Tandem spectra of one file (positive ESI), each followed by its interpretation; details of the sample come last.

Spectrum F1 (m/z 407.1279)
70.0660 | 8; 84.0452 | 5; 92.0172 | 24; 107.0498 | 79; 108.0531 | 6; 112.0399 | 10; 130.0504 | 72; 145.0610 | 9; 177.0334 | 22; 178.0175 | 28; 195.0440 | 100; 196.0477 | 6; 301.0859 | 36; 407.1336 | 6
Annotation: Likely formula C19H22N2O6S ([M+H]+, ion C19H23N2O6S+). Class: Carboxylic acids and derivatives. (p = 0.94). Observed at 5.1 min.
Assigned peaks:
- 407.1336 = C19H23N2O6S+ (precursor)
- 195.0440 = C5H11N2O4S+
- 178.0175 = C5H8NO4S+
- 177.0334 = C5H9N2O3S+
- 145.0610 = C5H9N2O3+
- 130.0504 = C5H8NO3+
- 112.0399 = C5H6NO2+
- 107.0498 = C7H7O+
- 92.0172 = C2H6NOS+
- 84.0452 = C4H6NO+
- 70.0660 = C4H8N+

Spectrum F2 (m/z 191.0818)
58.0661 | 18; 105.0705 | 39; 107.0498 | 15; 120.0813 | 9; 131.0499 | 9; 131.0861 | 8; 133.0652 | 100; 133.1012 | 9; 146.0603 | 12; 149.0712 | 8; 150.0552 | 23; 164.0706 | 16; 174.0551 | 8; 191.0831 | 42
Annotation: Ion formula C10H11N2O2+; adduct and structure open. (p = 0.93). Observed at 5.1 min.
Assigned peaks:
- 191.0831 = C10H11N2O2+ (precursor)
- 174.0551 = C10H8NO2+ (loss of NH3)
- 164.0706 = C9H10NO2+ (loss of HCN)
- 150.0552 = C8H8NO2+ (loss of C2H3N)
- 149.0712 = C8H9N2O+ (loss of C2H2O)
- 146.0603 = C9H8NO+ (loss of CH3NO)
- 133.0652 = C9H9O+ (loss of CH2N2O)
- 131.0499 = C9H7O+ (loss of CH4N2O)
- 120.0813 = C8H10N+ (loss of C2HNO2)
- 107.0498 = C7H7O+ (loss of C3H4N2O)
- 105.0705 = C8H9+ (loss of C2H2N2O2)

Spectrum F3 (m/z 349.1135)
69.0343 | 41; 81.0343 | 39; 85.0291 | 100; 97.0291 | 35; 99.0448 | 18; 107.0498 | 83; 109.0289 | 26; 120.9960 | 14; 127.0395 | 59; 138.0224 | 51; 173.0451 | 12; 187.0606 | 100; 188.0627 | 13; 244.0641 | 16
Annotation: Ion formula C14H21O10+; adduct and structure open. (p = 0.99). Observed at 5.1 min.
Assigned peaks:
- 187.0606 = C8H11O5+
- 173.0451 = C7H9O5+
- 127.0395 = C6H7O3+
- 109.0289 = C6H5O2+
- 107.0498 = C7H7O+
- 99.0448 = C5H7O2+
- 97.0291 = C5H5O2+
- 85.0291 = C4H5O2+
- 81.0343 = C5H5O+
- 69.0343 = C4H5O+

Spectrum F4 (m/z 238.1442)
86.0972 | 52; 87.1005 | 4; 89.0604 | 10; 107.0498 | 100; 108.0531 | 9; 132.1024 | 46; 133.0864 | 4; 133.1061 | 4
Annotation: Likely formula C13H19NO3 ([M+H]+, ion C13H20NO3+). Class: Carboxylic acids and derivatives. (p = 0.99). Observed at 5.1 min.
Assigned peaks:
- 132.1024 = C6H14NO2+
- 107.0498 = C7H7O+
- 86.0972 = C5H12N+

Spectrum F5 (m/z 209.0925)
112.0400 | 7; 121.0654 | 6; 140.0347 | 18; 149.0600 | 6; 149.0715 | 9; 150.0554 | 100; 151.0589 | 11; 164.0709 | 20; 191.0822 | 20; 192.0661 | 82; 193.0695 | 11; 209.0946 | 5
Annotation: Ion formula C10H13N2O3+; adduct and structure open. (p = 0.99). Observed at 5.2 min.
Assigned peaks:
- 209.0946 = C10H13N2O3+ (precursor)
- 192.0661 = C10H10NO3+ (loss of NH3)
- 191.0822 = C10H11N2O2+ (loss of H2O)
- 164.0709 = C9H10NO2+ (loss of CH3NO)
- 150.0554 = C8H8NO2+ (loss of C2H5NO)
- 149.0715 = C8H9N2O+ (loss of C2H4O2)
- 149.0600 = C9H9O2+ (loss of CH4N2O)
- 140.0347 = C6H6NO3+ (loss of C4H7N)
- 121.0654 = C8H9O+ (loss of C2H4N2O2)
- 112.0400 = C5H6NO2+ (loss of C5H7NO)

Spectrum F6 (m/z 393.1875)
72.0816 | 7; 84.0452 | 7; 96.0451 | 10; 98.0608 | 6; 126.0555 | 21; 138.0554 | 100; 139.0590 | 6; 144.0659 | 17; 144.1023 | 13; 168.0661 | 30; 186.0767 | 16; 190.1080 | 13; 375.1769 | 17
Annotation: Likely formula C16H28N2O9 ([M+H]+, ion C16H29N2O9+). (p = 1.00). Observed at 5.2 min.
Structure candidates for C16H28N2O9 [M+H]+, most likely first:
- 10% CC(=O)NC1C(O)OC(CO)C(O)C1OC(C)C(=O)NC(C(=O)O)C(C)C (in silico)
- 3% CC(=O)NC(C=O)C(OC(C)C(=O)NC(C(=O)O)C(C)C)C(O)C(O)CO (in silico)
- 87% other
Assigned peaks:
- 190.1080 = C8H16NO4+
- 186.0767 = C8H12NO4+
- 168.0661 = C8H10NO3+
- 144.1023 = C7H14NO2+
- 144.0659 = C6H10NO3+
- 138.0554 = C7H8NO2+
- 126.0555 = C6H8NO2+
- 98.0608 = C5H8NO+
- 96.0451 = C5H6NO+
- 84.0452 = C4H6NO+
- 72.0816 = C4H10N+

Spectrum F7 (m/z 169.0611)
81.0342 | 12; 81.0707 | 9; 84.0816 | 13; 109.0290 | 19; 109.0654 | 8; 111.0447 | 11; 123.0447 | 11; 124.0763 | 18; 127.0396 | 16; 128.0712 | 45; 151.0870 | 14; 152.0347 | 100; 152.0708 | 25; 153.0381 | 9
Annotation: Ion formula C7H9N2O3+; adduct and structure open. (p = 0.97). Observed at 5.2 min.
Assigned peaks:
- 152.0347 = C7H6NO3+ (loss of NH3)
- 127.0396 = C6H7O3+ (loss of CH2N2)
- 111.0447 = C6H7O2+ (loss of CH2N2O)
- 109.0290 = C6H5O2+ (loss of CH4N2O)
- 81.0707 = C6H9+ (loss of CN2O3)
- 81.0342 = C5H5O+ (loss of C2H4N2O2)

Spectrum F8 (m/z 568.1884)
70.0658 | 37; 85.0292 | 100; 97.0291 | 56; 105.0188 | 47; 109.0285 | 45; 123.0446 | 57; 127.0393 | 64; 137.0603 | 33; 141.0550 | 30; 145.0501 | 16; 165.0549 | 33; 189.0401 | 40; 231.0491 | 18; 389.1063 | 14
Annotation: Ion formula C22H34NO16+; adduct and structure open. Class: Organooxygen compounds. (p = 0.99). Observed at 5.3 min.
Assigned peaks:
- 189.0401 = C7H9O6+
- 165.0549 = C9H9O3+
- 145.0501 = C6H9O4+
- 141.0550 = C7H9O3+
- 137.0603 = C8H9O2+
- 127.0393 = C6H7O3+
- 123.0446 = C7H7O2+
- 109.0285 = C6H5O2+
- 105.0188 = C3H5O4+
- 97.0291 = C5H5O2+
- 85.0292 = C4H5O2+

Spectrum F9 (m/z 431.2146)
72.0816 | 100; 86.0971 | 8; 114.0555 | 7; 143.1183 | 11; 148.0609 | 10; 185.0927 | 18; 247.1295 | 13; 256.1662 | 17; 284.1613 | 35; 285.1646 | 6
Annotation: Likely formula C18H30N4O8 ([M+H]+, ion C18H31N4O8+). Class: Carboxylic acids and derivatives. (p = 1.00). Observed at 5.3 min.
Structure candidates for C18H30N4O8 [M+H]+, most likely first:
- 19% CC(=O)NC(C)C(=O)NC(C)C(=O)NC(C(=O)NC(CCC(=O)O)C(=O)O)C(C)C (in silico)
- 81% other
Assigned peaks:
- 284.1613 = C13H22N3O4+
- 256.1662 = C12H22N3O3+
- 247.1295 = C10H19N2O5+
- 185.0927 = C8H13N2O3+
- 148.0609 = C5H10NO4+
- 143.1183 = C7H15N2O+
- 114.0555 = C5H8NO2+
- 86.0971 = C5H12N+
- 72.0816 = C4H10N+

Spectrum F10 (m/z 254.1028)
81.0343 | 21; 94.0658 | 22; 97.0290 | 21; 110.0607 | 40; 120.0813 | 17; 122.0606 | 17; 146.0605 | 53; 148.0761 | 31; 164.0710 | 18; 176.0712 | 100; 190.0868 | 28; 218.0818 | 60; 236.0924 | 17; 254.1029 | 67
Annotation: Ion formula C12H16NO5+; adduct and structure open. (p = 1.00). Observed at 5.3 min.
Assigned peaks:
- 254.1029 = C12H16NO5+ (precursor)
- 236.0924 = C12H14NO4+ (loss of H2O)
- 218.0818 = C12H12NO3+ (loss of 2 H2O)
- 190.0868 = C11H12NO2+ (loss of CH2O2 + H2O)
- 176.0712 = C10H10NO2+ (loss of C2H6O3)
- 164.0710 = C9H10NO2+ (loss of C3H6O3)
- 148.0761 = C9H10NO+
- 146.0605 = C9H8NO+
- 122.0606 = C7H8NO+
- 120.0813 = C8H10N+
- 110.0607 = C6H8NO+
- 97.0290 = C5H5O2+
- 94.0658 = C6H8N+
- 81.0343 = C5H5O+

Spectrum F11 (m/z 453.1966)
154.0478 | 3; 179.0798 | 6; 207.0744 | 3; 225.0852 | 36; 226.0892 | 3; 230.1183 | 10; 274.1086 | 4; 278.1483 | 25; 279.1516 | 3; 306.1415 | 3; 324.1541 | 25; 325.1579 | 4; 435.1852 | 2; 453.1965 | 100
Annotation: Likely formula C18H30N4O8 ([M+Na]+, ion C18H30N4NaO8+). (p = 0.96). Observed at 5.3 min.
Assigned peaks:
- 453.1965 = C18H30N4NaO8+ (precursor)
- 324.1541 = C13H23N3NaO5+
- 278.1483 = C12H21N3NaO3+
- 274.1086 = C15H16NO4+
- 230.1183 = C14H16NO2+
- 179.0798 = C7H12N2NaO2+
- 154.0478 = C5H9NNaO3+

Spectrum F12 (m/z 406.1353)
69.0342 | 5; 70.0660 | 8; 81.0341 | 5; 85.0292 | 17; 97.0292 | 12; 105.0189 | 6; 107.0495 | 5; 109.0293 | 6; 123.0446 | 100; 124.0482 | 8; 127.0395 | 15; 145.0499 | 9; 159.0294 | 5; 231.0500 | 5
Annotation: Ion formula C16H24NO11+; adduct and structure open. Class: Organooxygen compounds. (p = 1.00). Observed at 5.3 min.
Assigned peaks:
- 159.0294 = C6H7O5+
- 145.0499 = C6H9O4+
- 127.0395 = C6H7O3+
- 123.0446 = C7H7O2+
- 109.0293 = C6H5O2+
- 107.0495 = C7H7O+
- 105.0189 = C3H5O4+
- 97.0292 = C5H5O2+
- 85.0292 = C4H5O2+
- 81.0341 = C5H5O+
- 69.0342 = C4H5O+

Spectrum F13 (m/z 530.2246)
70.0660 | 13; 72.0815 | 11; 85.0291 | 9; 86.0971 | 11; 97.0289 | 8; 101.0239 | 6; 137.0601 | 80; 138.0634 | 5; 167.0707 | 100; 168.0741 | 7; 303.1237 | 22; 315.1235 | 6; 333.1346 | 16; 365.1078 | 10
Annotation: Likely formula C24H32O12 ([M+NH4]+, ion C24H36NO12+). (p = 0.94). Observed at 5.3 min.
Assigned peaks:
- 333.1346 = C18H21O6+
- 303.1237 = C17H19O5+
- 167.0707 = C9H11O3+
- 137.0601 = C8H9O2+
- 101.0239 = C4H5O3+
- 97.0289 = C5H5O2+
- 85.0291 = C4H5O2+

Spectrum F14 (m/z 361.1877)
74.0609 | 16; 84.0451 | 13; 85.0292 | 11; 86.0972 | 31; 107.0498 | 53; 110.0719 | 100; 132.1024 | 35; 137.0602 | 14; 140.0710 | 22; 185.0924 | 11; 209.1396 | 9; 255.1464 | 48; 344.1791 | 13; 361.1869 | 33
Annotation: Likely formula C18H24N4O4 ([M+H]+, ion C18H25N4O4+). Class: Carboxylic acids and derivatives. (p = 0.93). Observed at 5.3 min.
Assigned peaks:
- 361.1869 = C18H25N4O4+ (precursor)
- 255.1464 = C11H19N4O3+
- 185.0924 = C8H13N2O3+
- 140.0710 = C7H10NO2+
- 137.0602 = C8H9O2+
- 132.1024 = C6H14NO2+
- 110.0719 = C5H8N3+
- 107.0498 = C7H7O+
- 86.0972 = C5H12N+
- 85.0292 = C4H5O2+
- 84.0451 = C4H6NO+
- 74.0609 = C3H8NO+

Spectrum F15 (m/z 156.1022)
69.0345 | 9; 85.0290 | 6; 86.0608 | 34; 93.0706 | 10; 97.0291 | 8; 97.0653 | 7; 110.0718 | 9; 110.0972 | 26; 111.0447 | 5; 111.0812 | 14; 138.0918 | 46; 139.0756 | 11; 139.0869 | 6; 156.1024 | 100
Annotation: Ion formula C8H14NO2+; adduct and structure open. (p = 0.99). Observed at 5.3 min.
Structure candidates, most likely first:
- 6% buta-1,2-dienyl 2-methylprop-2-enoate, C=C(C)C(=O)OC=C=CC as [M+NH4]+
- 6% N-(2-methylprop-2-enoyl)butanamide, C=C(C)C(=O)NC(=O)CCC as [M+H]+
- 88% other
Assigned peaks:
- 156.1024 = C8H14NO2+ (precursor)
- 139.0756 = C8H11O2+ (loss of NH3)
- 138.0918 = C8H12NO+ (loss of H2O)
- 111.0812 = C7H11O+ (loss of CH3NO)
- 111.0447 = C6H7O2+ (loss of C2H7N)
- 110.0972 = C7H12N+ (loss of CH2O2)
- 97.0653 = C6H9O+ (loss of C2H5NO)
- 97.0291 = C5H5O2+ (loss of C3H9N)
- 93.0706 = C7H9+ (loss of CH5NO2)
- 86.0608 = C4H8NO+ (loss of C4H6O)
- 85.0290 = C4H5O2+ (loss of C4H9N)
- 69.0345 = C4H5O+ (loss of C4H9NO)

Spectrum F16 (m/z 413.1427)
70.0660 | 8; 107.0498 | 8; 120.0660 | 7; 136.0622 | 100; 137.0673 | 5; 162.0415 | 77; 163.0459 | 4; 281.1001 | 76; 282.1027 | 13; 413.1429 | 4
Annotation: Formula C15H20N6O8, ion [M+H]+. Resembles N6-Threonylcarbamoyladenosine (CC(O)C(NC(=O)Nc1ncnc2c1ncn2C1OC(CO)C(O)C1O)C(=O)O) but not peak for peak; possibly an isomer. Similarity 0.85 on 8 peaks. Observed at 5.3 min.
Assigned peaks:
- 413.1429 = C15H21N6O8+ (precursor)
- 136.0622 = C5H6N5+
- 120.0660 = C4H10NO3+

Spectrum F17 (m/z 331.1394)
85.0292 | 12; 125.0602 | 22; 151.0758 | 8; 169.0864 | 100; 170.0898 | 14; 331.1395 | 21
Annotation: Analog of 2-methyl-3-[(2S,3R,4S,5S,6R)-3,4,5-trihydroxy-6-(hydroxymethyl)oxan-2-yl]oxypyran-4-one (Cc1occc(=O)c1OC1OC(CO)C(O)C(O)C1O); mass difference +42.0470, +C3H6. That gives C15H22O8 ([M+H]+). Treat the relationship as a lead only. Observed at 5.4 min.
Assigned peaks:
- 331.1395 = C15H23O8+ (precursor)
- 169.0864 = C9H13O3+
- 151.0758 = C9H11O2+
- 85.0292 = C4H5O2+

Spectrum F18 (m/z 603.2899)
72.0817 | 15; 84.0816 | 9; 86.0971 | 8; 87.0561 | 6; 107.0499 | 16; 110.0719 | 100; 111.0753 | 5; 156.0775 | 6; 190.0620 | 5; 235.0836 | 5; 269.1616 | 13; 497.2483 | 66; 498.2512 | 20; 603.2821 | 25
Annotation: Likely formula C27H38N8O8 ([M+H]+, ion C27H39N8O8+). Class: Polypeptides. (p = 0.94). Observed at 5.4 min.
Assigned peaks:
- 497.2483 = C20H33N8O7+
- 235.0836 = C10H11N4O3+
- 190.0620 = C9H8N3O2+
- 156.0775 = C6H10N3O2+
- 110.0719 = C5H8N3+
- 107.0499 = C7H7O+
- 87.0561 = C3H7N2O+
- 86.0971 = C5H12N+
- 84.0816 = C5H10N+
- 72.0817 = C4H10N+

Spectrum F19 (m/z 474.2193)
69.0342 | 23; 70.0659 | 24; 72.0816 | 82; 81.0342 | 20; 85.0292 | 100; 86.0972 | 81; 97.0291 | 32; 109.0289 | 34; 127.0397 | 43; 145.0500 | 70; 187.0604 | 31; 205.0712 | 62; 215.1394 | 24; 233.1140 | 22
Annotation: Ion formula C18H36NO13+; adduct and structure open. (p = 0.99). Observed at 5.5 min.
Assigned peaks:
- 205.0712 = C8H13O6+
- 187.0604 = C8H11O5+
- 145.0500 = C6H9O4+
- 127.0397 = C6H7O3+
- 109.0289 = C6H5O2+
- 97.0291 = C5H5O2+
- 85.0292 = C4H5O2+
- 81.0342 = C5H5O+
- 69.0342 = C4H5O+

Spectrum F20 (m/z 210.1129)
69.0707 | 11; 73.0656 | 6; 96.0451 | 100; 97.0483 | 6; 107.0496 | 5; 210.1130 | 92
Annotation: Tentative composition C11H16NO3+. (p = 0.58). Observed at 5.5 min.
Structure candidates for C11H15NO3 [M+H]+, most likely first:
- 11% 6-(4-oxo-1-pyridinyl)hexanoic acid, O=C(O)CCCCCn1ccc(=O)cc1
- 5% 6-pyridin-3-yloxyhexanoic acid, O=C(O)CCCCCOc1cccnc1
- 84% other
Assigned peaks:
- 210.1130 = C11H16NO3+ (precursor)
- 107.0496 = C7H7O+
- 96.0451 = C5H6NO+
- 73.0656 = C4H9O+
- 69.0707 = C5H9+

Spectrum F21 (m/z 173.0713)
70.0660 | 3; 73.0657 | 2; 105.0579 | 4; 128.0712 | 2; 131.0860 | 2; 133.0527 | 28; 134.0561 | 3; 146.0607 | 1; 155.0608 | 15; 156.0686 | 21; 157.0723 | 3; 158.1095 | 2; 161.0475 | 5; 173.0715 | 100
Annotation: Likely formula C10H8N2O ([M+H]+, ion C10H9N2O+). (p = 0.96). Observed at 5.5 min.
Structure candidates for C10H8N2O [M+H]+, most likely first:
- 10% 4-quinolylaldoxime, ON=Cc1ccnc2ccccc12
- 90% other
Assigned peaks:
- 173.0715 = C10H9N2O+ (precursor)
- 156.0686 = C10H8N2+•
- 155.0608 = C10H7N2+ (loss of H2O)
- 146.0607 = C9H8NO+ (loss of HCN)
- 133.0527 = C8H7NO+•
- 105.0579 = C7H7N+•

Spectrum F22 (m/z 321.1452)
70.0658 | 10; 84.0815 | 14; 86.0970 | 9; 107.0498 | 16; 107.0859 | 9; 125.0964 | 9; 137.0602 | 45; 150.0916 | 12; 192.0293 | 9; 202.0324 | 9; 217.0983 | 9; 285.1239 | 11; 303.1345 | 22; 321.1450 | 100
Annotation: Ion formula C16H21N2O5+; adduct and structure open. (p = 0.99). Observed at 5.5 min.
Assigned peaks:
- 321.1450 = C16H21N2O5+ (precursor)
- 217.0983 = C12H13N2O2+
- 192.0293 = C9H6NO4+
- 150.0916 = C9H12NO+
- 137.0602 = C8H9O2+
- 125.0964 = C8H13O+
- 107.0859 = C8H11+
- 107.0498 = C7H7O+
- 86.0970 = C5H12N+
- 84.0815 = C5H10N+
- 70.0658 = C4H8N+

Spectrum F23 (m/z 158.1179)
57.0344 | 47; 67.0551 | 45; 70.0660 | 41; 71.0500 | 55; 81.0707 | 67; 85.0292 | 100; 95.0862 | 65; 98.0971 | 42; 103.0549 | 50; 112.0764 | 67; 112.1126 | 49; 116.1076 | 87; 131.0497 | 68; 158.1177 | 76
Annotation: Ion formula C8H16NO2+; adduct and structure open. (p = 1.00). Observed at 5.5 min.
Assigned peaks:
- 158.1177 = C8H16NO2+ (precursor)
- 116.1076 = C6H14NO+ (loss of C2H2O)
- 112.1126 = C7H14N+ (loss of CH2O2)
- 112.0764 = C6H10NO+ (loss of C2H6O)
- 98.0971 = C6H12N+ (loss of C2H4O2)
- 95.0862 = C7H11+ (loss of CH5NO2)
- 85.0292 = C4H5O2+ (loss of C4H11N)
- 81.0707 = C6H9+ (loss of C2H7NO2)
- 71.0500 = C4H7O+ (loss of C4H9NO)
- 70.0660 = C4H8N+ (loss of C4H8O2)
- 67.0551 = C5H7+ (loss of C3H9NO2)
- 57.0344 = C3H5O+

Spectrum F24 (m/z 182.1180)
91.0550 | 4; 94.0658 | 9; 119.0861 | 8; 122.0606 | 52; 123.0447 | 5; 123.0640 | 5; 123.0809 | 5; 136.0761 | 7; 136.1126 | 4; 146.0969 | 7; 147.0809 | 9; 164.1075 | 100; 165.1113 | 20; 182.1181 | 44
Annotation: Likely formula C10H15NO2 ([M+H]+, ion C10H16NO2+). (p = 0.85). Observed at 5.5 min.
Assigned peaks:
- 182.1181 = C10H16NO2+ (precursor)
- 164.1075 = C10H14NO+ (loss of H2O)
- 147.0809 = C10H11O+ (loss of H2O + NH3)
- 146.0969 = C10H12N+ (loss of 2 H2O)
- 136.1126 = C9H14N+ (loss of CH2O2)
- 136.0761 = C8H10NO+ (loss of C2H6O)
- 123.0809 = C8H11O+ (loss of C2H5NO)
- 123.0447 = C7H7O2+ (loss of C3H9N)
- 122.0606 = C7H8NO+ (loss of C3H8O)
- 119.0861 = C9H11+ (loss of CH5NO2)
- 94.0658 = C6H8N+ (loss of C4H8O2)
- 91.0550 = C7H7+ (loss of C3H9NO2)

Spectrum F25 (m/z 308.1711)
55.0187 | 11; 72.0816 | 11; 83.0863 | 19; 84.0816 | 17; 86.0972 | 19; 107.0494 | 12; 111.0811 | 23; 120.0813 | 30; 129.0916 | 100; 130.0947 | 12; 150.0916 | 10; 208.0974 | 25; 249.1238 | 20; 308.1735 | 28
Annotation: Ion formula C13H26NO7+; adduct and structure open. (p = 0.99). Observed at 5.6 min.
Assigned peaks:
- 308.1735 = C13H26NO7+ (precursor)
- 208.0974 = C11H14NO3+
- 150.0916 = C9H12NO+
- 129.0916 = C7H13O2+
- 111.0811 = C7H11O+
- 107.0494 = C7H7O+
- 83.0863 = C6H11+
- 55.0187 = C3H3O+

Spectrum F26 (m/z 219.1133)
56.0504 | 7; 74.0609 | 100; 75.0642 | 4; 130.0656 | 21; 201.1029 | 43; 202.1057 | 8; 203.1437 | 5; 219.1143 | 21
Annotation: Likely formula C12H14N2O2 ([M+H]+, ion C12H15N2O2+). (p = 0.99). Observed at 5.6 min.
Structure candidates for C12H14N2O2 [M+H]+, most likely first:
- 37% 2-(2-hydroxyethylamino)-1-(1H-indol-3-yl)ethanone, O=C(CNCCO)c1c[nH]c2ccccc12
- 63% other
Assigned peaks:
- 219.1143 = C12H15N2O2+ (precursor)
- 201.1029 = C12H13N2O+ (loss of H2O)
- 130.0656 = C9H8N+ (loss of C3H7NO2)
- 74.0609 = C3H8NO+
- 56.0504 = C3H6N+

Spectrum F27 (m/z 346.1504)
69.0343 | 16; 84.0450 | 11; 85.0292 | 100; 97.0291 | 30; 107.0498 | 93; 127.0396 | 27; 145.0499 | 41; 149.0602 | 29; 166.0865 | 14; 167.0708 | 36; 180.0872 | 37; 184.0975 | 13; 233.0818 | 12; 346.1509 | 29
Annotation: Ion formula C15H24NO8+; adduct and structure open. Class: Organooxygen compounds. (p = 1.00). Observed at 5.6 min.
Assigned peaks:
- 346.1509 = C15H24NO8+ (precursor)
- 233.0818 = C13H13O4+
- 184.0975 = C9H14NO3+
- 180.0872 = C6H14NO5+
- 167.0708 = C9H11O3+
- 166.0865 = C9H12NO2+
- 149.0602 = C9H9O2+
- 145.0499 = C6H9O4+
- 127.0396 = C6H7O3+
- 107.0498 = C7H7O+
- 97.0291 = C5H5O2+
- 85.0292 = C4H5O2+
- 69.0343 = C4H5O+

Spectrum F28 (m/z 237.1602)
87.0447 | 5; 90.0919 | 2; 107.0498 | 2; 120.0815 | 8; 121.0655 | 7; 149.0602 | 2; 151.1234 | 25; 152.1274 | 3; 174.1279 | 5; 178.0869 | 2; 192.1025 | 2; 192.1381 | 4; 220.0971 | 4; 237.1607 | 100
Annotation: Ion formula C13H21N2O2+; adduct and structure open. (p = 0.98). Observed at 5.6 min.
Assigned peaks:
- 237.1607 = C13H21N2O2+ (precursor)
- 192.1025 = C11H14NO2+ (loss of C2H7N)
- 178.0869 = C10H12NO2+ (loss of C3H9N)
- 174.1279 = C12H16N+ (loss of CH5NO2)
- 151.1234 = C9H15N2+ (loss of C4H6O2)
- 149.0602 = C9H9O2+ (loss of C4H12N2)
- 121.0655 = C8H9O+
- 120.0815 = C8H10N+
- 107.0498 = C7H7O+
- 90.0919 = C4H12NO+
- 87.0447 = C4H7O2+

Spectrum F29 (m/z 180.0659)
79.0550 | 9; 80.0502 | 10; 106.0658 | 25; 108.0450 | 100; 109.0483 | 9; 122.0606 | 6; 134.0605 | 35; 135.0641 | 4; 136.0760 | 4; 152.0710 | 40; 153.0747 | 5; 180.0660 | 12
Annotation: Ion formula C9H10NO3+; adduct and structure open. (p = 1.00). Observed at 5.6 min.
Structure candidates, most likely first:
- 17% 2-[2-formyl-5-(hydroxymethyl)pyrrol-1-yl]propanoic acid, CC(C(=O)O)n1c(C=O)ccc1CO as [M+H-H2O]+ (in silico)
- 4% CC1C(=O)OCc2ccc(C=O)n21 as [M+H]+
- 79% other
Assigned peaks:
- 180.0660 = C9H10NO3+ (precursor)
- 152.0710 = C8H10NO2+ (loss of CO)
- 136.0760 = C8H10NO+ (loss of CO2)
- 134.0605 = C8H8NO+ (loss of CH2O2)
- 122.0606 = C7H8NO+ (loss of C2H2O2)
- 108.0450 = C6H6NO+ (loss of C3H4O2)
- 106.0658 = C7H8N+ (loss of C2H2O3)
- 80.0502 = C5H6N+
- 79.0550 = C6H7+

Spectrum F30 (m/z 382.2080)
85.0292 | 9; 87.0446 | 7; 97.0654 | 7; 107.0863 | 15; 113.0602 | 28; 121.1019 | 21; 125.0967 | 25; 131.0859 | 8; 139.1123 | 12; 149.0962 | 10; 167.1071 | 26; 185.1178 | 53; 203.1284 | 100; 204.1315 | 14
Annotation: Likely formula C16H28O9 ([M+NH4]+, ion C16H32NO9+). (p = 0.98). Observed at 5.7 min.
Assigned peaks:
- 203.1284 = C10H19O4+
- 185.1178 = C10H17O3+
- 167.1071 = C10H15O2+
- 149.0962 = C10H13O+
- 139.1123 = C9H15O+
- 131.0859 = C10H11+
- 125.0967 = C8H13O+
- 121.1019 = C9H13+
- 113.0602 = C6H9O2+
- 107.0863 = C8H11+
- 97.0654 = C6H9O+
- 87.0446 = C4H7O2+
- 85.0292 = C4H5O2+

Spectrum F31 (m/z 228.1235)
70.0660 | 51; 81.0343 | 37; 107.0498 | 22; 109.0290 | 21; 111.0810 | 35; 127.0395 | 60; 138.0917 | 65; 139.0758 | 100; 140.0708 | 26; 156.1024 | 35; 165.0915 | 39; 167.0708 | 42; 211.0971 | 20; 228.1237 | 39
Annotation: Ion formula C11H18NO4+; adduct and structure open. (p = 0.99). Observed at 5.7 min.
Assigned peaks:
- 228.1237 = C11H18NO4+ (precursor)
- 211.0971 = C11H15O4+ (loss of NH3)
- 167.0708 = C9H11O3+ (loss of C2H7NO)
- 165.0915 = C10H13O2+ (loss of CH5NO2)
- 156.1024 = C8H14NO2+ (loss of C3H4O2)
- 140.0708 = C7H10NO2+ (loss of C4H8O2)
- 139.0758 = C8H11O2+ (loss of C3H7NO2)
- 138.0917 = C8H12NO+ (loss of C3H6O3)
- 127.0395 = C6H7O3+
- 111.0810 = C7H11O+
- 109.0290 = C6H5O2+
- 107.0498 = C7H7O+
- 81.0343 = C5H5O+
- 70.0660 = C4H8N+

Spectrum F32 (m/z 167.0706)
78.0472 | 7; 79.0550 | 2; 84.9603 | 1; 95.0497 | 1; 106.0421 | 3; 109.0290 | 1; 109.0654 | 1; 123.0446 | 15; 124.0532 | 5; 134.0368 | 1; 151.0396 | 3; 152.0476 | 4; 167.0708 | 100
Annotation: Ion formula C9H11O3+; adduct and structure open. (p = 1.00) Co-elutes with F31, which gives this ion as a fragment: possibly formed in the source. Observed at 5.7 min.
Assigned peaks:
- 167.0708 = C9H11O3+ (precursor)
- 152.0476 = C8H8O3+•
- 151.0396 = C8H7O3+ (loss of CH4)
- 124.0532 = C7H8O2+•
- 123.0446 = C7H7O2+ (loss of C2H4O)
- 109.0654 = C7H9O+ (loss of C2H2O2)
- 109.0290 = C6H5O2+ (loss of C3H6O)
- 106.0421 = C7H6O+•
- 95.0497 = C6H7O+ (loss of C3H4O2)
- 79.0550 = C6H7+ (loss of C3H4O3)
- 78.0472 = C6H6+•

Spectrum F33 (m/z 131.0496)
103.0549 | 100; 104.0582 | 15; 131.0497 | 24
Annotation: Ion formula C9H7O+; adduct and structure open. (p = 1.00). Observed at 5.7 min.
Structure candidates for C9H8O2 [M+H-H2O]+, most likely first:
- 30% Cinnamic acid, O=C(O)C=Cc1ccccc1
- 70% other
Assigned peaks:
- 131.0497 = C9H7O+ (precursor)
- 103.0549 = C8H7+ (loss of CO)

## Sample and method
Sample origin: Cyrtopodium glutiniferum
Mass spectrometer: Q Exactive Plus
Preparation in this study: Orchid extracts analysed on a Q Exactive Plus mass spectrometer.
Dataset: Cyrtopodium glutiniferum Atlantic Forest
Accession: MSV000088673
